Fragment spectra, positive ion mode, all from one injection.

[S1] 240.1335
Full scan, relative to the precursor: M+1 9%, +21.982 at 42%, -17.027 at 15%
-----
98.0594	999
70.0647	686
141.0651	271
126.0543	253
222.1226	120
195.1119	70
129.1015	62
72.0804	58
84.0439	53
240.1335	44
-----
Peaks explained: 98.0594 C5H8NO+, 70.0647 C4H8N+. Ion C11H18N3O3+, likely [M+H]+ of C11H17N3O3; structure open. (p = 0.95). Retention 3.8 min. Energy setting: 35.
Possible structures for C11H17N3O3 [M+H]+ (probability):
- 36% NC(=O)C1CCCN1C(=O)C1CCCN1C=O
- 3% O=CN1CCCC1C(=O)NC(=O)C1CCCN1 (in silico)
- 61% not listed

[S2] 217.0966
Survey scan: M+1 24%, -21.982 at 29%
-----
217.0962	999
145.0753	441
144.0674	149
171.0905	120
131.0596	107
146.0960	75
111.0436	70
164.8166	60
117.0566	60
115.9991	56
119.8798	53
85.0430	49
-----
Ion C12H13N2O2+, likely [M+H]+ of C12H12N2O2; structure open. (p = 0.71). Retention 3.8 min. Energy setting: 35.

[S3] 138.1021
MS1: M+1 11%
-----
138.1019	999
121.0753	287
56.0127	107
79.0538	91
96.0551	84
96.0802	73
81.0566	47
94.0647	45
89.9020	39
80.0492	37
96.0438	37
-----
Peaks explained: 121.0753 C7H9N2+, 96.0802 C6H10N+, 96.0551 C4H6N3+, 79.0538 C6H7+. Composition C7H12N3+; not identified further. (p = 0.97). Retention 3.9 min. Energy setting: 35.

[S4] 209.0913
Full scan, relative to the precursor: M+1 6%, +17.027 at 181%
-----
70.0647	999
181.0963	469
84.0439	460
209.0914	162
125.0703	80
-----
Fragments: 181.0963 C9H13N2O2+, 125.0703 C6H9N2O+, 84.0439 C4H6NO+, 70.0647 C4H8N+. Composition C10H13N2O3+; not identified further. Class: Carboxylic acids and derivatives. (p = 1.00). Retention 3.9 min. Energy setting: 35.

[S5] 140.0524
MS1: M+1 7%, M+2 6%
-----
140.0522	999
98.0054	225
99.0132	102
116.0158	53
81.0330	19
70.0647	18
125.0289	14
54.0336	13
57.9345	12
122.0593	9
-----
Peaks explained: 98.0054 C4H4NS+, 70.0647 C4H8N+, 54.0336 C3H4N+. Tentative composition C7H10NS+. (p = 0.70). Retention 4.0 min. Energy setting: 35.

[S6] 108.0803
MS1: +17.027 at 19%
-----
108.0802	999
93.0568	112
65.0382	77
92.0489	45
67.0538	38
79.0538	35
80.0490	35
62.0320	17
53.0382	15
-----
Peaks explained: 92.0489 C6H6N+, 79.0538 C6H7+, 67.0538 C5H7+, 65.0382 C5H5+. Composition C7H10N+; not identified further. Class: Pyridines and derivatives. (p = 1.00). Retention 4.0 min. Energy setting: 35.

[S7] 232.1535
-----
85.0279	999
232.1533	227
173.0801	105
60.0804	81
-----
Lipid: CAR 4:0 (C11H21NO4, [M+H]+). Retention 4.1 min. Energy setting: 35.

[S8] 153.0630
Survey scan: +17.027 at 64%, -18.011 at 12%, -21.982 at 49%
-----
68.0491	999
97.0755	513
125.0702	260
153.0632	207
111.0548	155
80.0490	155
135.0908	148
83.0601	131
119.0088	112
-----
Composition C5H10N2NaO2+; not identified further. Another ion of the same compound would help confirm this. (p = 0.95). Retention 4.1 min. Energy setting: 35.

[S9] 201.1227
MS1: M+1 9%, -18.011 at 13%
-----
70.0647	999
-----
Composition C9H17N2O3+; not identified further. (p = 0.94). Retention 4.2 min. Energy setting: 35.
Possible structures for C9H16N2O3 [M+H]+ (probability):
- 9% ethyl 2-(pyrrolidine-2-carbonylamino)acetate, CCOC(=O)CNC(=O)C1CCCN1 (in silico)
- 4% CC(C)(NC(=O)C1CCCN1)C(=O)O
- 87% not listed

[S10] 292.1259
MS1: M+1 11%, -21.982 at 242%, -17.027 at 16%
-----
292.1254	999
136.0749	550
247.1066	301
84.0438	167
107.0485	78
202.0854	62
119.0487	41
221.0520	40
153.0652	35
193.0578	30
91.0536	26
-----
Ion C12H19N3NaO4+, likely [M+Na]+ of C12H19N3O4; structure open. Another ion of the same compound would help confirm this. (p = 0.91). Retention 4.2 min. Energy setting: 35.

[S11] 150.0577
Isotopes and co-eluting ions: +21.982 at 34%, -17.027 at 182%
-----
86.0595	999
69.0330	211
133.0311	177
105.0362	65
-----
Assigned ions: 133.0311 C5H9O2S+, 86.0595 C4H8NO+, 69.0330 C4H5O+. Ion C5H12NO2S+, likely [M+H]+ of C5H11NO2S; structure open. (p = 0.96). Retention 4.2 min. Energy setting: 35.
Possible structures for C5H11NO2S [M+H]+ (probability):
- 11% 4-methylsulfinylbutanamide, CS(=O)CCCC(N)=O
- 89% not listed

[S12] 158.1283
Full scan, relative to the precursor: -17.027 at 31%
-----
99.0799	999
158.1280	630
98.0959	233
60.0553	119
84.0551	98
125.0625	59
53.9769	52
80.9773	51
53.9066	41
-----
Ion C7H16N3O+, likely [M+H]+ of C7H15N3O; structure open. (p = 0.93). Retention 4.2 min. Energy setting: 35.
Possible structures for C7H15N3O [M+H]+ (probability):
- 45% 2-(5-oxohexyl)guanidine, CC(=O)CCCCN=C(N)N
- 55% not listed

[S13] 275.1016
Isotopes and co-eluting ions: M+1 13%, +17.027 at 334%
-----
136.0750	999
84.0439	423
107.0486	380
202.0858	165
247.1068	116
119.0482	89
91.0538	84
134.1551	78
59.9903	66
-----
Fragment formulas: 247.1068 C13H15N2O3+, 202.0858 C12H12NO2+, 136.0750 C8H10NO+, 119.0482 C8H7O+, 107.0486 C7H7O+, 84.0439 C4H6NO+. Tentative composition C14H15N2O4+. (p = 0.81). Retention 4.2 min. Energy setting: 35.

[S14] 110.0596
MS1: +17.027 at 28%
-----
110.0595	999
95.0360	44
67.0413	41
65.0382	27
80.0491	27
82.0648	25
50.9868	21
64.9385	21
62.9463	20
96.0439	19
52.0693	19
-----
Peaks explained: 96.0439 C5H6NO+, 82.0648 C5H8N+, 80.0491 C5H6N+, 65.0382 C5H5+. Ion C6H8NO+, likely [M+H]+ of C6H7NO; structure open. (p = 0.95). Retention 4.3 min. Energy setting: 35.
Possible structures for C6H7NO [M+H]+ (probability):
- 46% 1-Methyl-2-pyridone, Cn1ccccc1=O
- 10% Cn1cccc1C=O
- 7% 2-methoxypyridine, COc1ccccn1
- 37% not listed

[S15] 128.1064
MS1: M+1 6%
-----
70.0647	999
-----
Ion C7H14NO+, likely [M+H]+ of C7H13NO; structure open. (p = 0.97). Retention 4.3 min. Energy setting: 35.
Possible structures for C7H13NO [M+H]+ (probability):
- 20% 1-[(2R)-Pyrrolidin-2-yl]propan-2-one, CC(=O)CC1CCCN1
- 80% not listed

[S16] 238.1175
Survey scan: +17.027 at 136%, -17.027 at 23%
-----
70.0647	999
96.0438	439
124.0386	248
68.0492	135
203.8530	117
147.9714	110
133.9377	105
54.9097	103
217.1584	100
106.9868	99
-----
Peaks explained: 124.0386 C6H6NO2+, 96.0438 C5H6NO+, 70.0647 C4H8N+. Ion C11H16N3O3+, likely [M+H]+ of C11H15N3O3; structure open. Class: Carboxylic acids and derivatives. (p = 0.94). Retention 4.3 min. Energy setting: 35.

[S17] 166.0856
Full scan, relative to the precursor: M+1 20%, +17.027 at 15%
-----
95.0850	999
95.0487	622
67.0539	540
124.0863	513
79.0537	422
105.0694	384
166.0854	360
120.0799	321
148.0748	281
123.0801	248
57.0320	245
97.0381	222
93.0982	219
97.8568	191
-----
Fragment formulas: 120.0799 C8H10N+, 105.0694 C8H9+, 95.0850 C7H11+, 95.0487 C6H7O+, 79.0537 C6H7+, 67.0539 C5H7+. Composition C9H12NO2+; not identified further. (p = 1.00). Retention 4.3 min. Energy setting: 35.

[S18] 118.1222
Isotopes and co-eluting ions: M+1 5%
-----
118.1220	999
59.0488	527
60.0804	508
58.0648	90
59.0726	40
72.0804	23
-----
Fragment formulas: 60.0804 C3H10N+, 59.0488 C3H7O+, 58.0648 C3H8N+. Composition C6H16NO+; not identified further. (p = 1.00). Retention 4.4 min. Energy setting: 35.

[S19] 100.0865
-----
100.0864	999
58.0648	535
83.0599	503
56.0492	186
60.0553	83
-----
Fragments: 83.0599 C4H7N2+, 58.0648 C3H8N+, 56.0492 C3H6N+. Composition C4H10N3+; not identified further. (p = 1.00). Retention 4.4 min. Energy setting: 35.

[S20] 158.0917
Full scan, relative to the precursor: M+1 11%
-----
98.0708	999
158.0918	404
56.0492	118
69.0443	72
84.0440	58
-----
Fragment formulas: 98.0708 C4H8N3+, 84.0440 C4H6NO+, 69.0443 C3H5N2+, 56.0492 C3H6N+. Ion C6H12N3O2+, likely [M+H]+ of C6H11N3O2; structure open. (p = 0.98). Retention 4.4 min. Energy setting: 35.
Possible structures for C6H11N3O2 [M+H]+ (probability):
- 12% methyl 2-amino-1,4,5,6-tetrahydropyrimidine-6-carboxylate, COC(=O)C1CCN=C(N)N1
- 7% methyl 2-(2-amino-4,5-dihydroimidazol-1-yl)acetate, COC(=O)CN1CCN=C1N
- 81% not listed

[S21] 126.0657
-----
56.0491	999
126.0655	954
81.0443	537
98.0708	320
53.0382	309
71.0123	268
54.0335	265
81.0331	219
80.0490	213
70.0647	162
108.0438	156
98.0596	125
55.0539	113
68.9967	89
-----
Assigned ions: 98.0708 C4H8N3+, 81.0443 C4H5N2+, 56.0491 C3H6N+, 53.0382 C4H5+. Ion C5H8N3O+, likely [M+H]+ of C5H7N3O; structure open. (p = 0.99). Retention 4.4 min. Energy setting: 35.

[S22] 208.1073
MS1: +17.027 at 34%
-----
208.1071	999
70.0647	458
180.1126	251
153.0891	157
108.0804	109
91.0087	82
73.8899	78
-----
Fragment formulas: 180.1126 C9H14N3O+, 108.0804 C7H10N+, 70.0647 C4H8N+. Composition C10H14N3O2+; not identified further. (p = 0.99). Retention 4.5 min. Energy setting: 35.

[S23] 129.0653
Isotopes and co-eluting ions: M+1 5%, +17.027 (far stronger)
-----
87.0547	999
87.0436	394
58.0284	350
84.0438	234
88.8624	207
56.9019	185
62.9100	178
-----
Fragments: 87.0547 C3H7N2O+, 87.0436 C4H7O2+. Composition C5H9N2O2+; not identified further. (p = 1.00). Retention 4.5 min. Energy setting: 35.

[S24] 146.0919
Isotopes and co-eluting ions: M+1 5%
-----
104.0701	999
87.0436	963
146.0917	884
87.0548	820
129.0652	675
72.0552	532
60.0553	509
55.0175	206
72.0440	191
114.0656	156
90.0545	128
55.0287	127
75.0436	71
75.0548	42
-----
Assigned ions: 129.0652 C5H9N2O2+, 104.0701 C4H10NO2+, 87.0548 C3H7N2O+, 87.0436 C4H7O2+. Level 3: related to the [M+H]+ ion of 3-Guanidinopropionic acid, N=C(N)NCCC(=O)O, with +CH2 (+14.0157 Da). Formula C5H11N3O2, [M+H]+. The formula is firmer than the structure. Retention 4.5 min. Energy setting: 35.

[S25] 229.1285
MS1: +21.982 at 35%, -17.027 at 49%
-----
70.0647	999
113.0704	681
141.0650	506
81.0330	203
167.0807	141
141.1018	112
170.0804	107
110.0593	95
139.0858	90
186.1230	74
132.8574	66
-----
Fragments: 141.0650 C6H9N2O2+, 113.0704 C5H9N2O+, 70.0647 C4H8N+. Ion C9H17N4O3+, likely [M+H]+ of C9H16N4O3; structure open. (p = 0.97). Retention 4.5 min. Energy setting: 35.
Possible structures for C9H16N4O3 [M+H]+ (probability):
- 10% CC(NC(=O)C1CCCN1C(N)=O)C(N)=O (in silico)
- 90% not listed

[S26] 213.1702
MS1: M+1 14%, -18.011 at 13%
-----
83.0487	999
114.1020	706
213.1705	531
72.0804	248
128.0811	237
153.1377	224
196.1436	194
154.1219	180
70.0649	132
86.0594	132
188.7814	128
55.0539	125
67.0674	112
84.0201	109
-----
Main product ions: 114.1020 C5H12N3+, 83.0487 C5H7O+. Ion C10H21N4O+, likely [M+H]+ of C10H20N4O; structure open. (p = 0.95). Retention 4.5 min. Energy setting: 35.
Possible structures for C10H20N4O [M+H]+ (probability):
- 9% CC(C)=CC(=O)NCCCCNC(=N)N (in silico)
- 5% CC=C(C)C(=O)NCCCCNC(=N)N (in silico)
- 4% CCC=CC(=O)NCCCCNC(=N)N (in silico)
- 82% not listed

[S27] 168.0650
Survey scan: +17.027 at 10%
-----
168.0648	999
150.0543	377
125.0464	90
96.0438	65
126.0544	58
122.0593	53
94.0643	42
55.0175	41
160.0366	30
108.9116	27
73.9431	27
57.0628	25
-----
Main product ions: 150.0543 C8H8NO2+, 126.0544 C6H8NO2+, 122.0593 C7H8NO+, 96.0438 C5H6NO+. Ion C8H10NO3+, likely [M+H]+ of C8H9NO3; structure open. (p = 0.92). Retention 4.6 min. Energy setting: 35.

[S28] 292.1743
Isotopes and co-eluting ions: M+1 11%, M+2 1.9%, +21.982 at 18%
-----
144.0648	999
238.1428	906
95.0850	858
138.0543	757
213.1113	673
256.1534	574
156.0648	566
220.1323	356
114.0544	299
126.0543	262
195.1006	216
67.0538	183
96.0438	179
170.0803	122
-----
Main product ions: 238.1428 C13H20NO3+, 144.0648 C6H10NO3+, 138.0543 C7H8NO2+, 95.0850 C7H11+. Ion C13H26NO6+, likely [M+H]+ of C13H25NO6; structure open. Class: Organooxygen compounds. (p = 0.81). Retention 4.9 min. Energy setting: 35.

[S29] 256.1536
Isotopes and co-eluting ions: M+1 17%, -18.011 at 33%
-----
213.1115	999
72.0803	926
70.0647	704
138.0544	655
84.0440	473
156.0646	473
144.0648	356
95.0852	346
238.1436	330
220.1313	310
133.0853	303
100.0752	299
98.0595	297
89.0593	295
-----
Fragments: 213.1115 C11H17O4+, 156.0646 C7H10NO3+, 138.0544 C7H8NO2+, 84.0440 C4H6NO+, 72.0803 C4H10N+, 70.0647 C4H8N+. Tentative composition C13H22NO4+. (p = 0.81). Retention 4.9 min. Energy setting: 35.

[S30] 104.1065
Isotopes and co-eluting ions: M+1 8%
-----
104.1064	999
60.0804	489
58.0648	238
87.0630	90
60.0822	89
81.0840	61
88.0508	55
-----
Assigned ions: 60.0804 C3H10N+, 58.0648 C3H8N+. Composition C5H14NO+; not identified further. Class: Organonitrogen compounds. Possibly formed in the source. (p = 1.00). Retention 4.9 min. Energy setting: 35.

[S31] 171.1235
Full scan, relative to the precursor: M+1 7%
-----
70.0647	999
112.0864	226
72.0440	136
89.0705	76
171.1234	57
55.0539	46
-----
Fragments: 112.0864 C5H10N3+, 70.0647 C4H8N+. Ion C7H15N4O+, likely [M+H]+ of C7H14N4O; structure open. (p = 0.76). Retention 4.9 min. Energy setting: 35.
Possible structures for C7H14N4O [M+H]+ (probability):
- 14% CC(=O)NC1CCCN1C(=N)N (in silico)
- 6% CC(=O)NCCC1CN=C(N)N1
- 3% CNC(=O)C1CCCN1C(=N)N (in silico)
- 3% N=C(N)N1CCCC1CC(N)=O (in silico)
- 74% not listed

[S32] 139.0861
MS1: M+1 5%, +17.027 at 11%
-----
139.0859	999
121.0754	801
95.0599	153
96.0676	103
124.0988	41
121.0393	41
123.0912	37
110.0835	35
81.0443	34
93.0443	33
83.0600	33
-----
Ion C7H11N2O+, likely [M+H]+ of C7H10N2O; structure open. (p = 0.95). Retention 4.9 min. Energy setting: 35.

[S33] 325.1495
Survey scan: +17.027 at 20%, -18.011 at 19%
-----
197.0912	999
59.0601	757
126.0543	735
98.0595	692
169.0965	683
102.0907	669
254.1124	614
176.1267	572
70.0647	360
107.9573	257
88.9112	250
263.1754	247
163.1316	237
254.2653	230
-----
Composition C14H21N4O5+; not identified further. (p = 0.93). Retention 5.1 min. Energy setting: 35.

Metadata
Species: Homo sapiens
Acquired on: Obitrap ID-X Tribrid
Material: tibial bone
Method: HILIC, positive ESI, metabolomics
Time: 834 days post-mortem
Clinical group: deceased body donor
Decomposition stage: Skeletonised
Dataset: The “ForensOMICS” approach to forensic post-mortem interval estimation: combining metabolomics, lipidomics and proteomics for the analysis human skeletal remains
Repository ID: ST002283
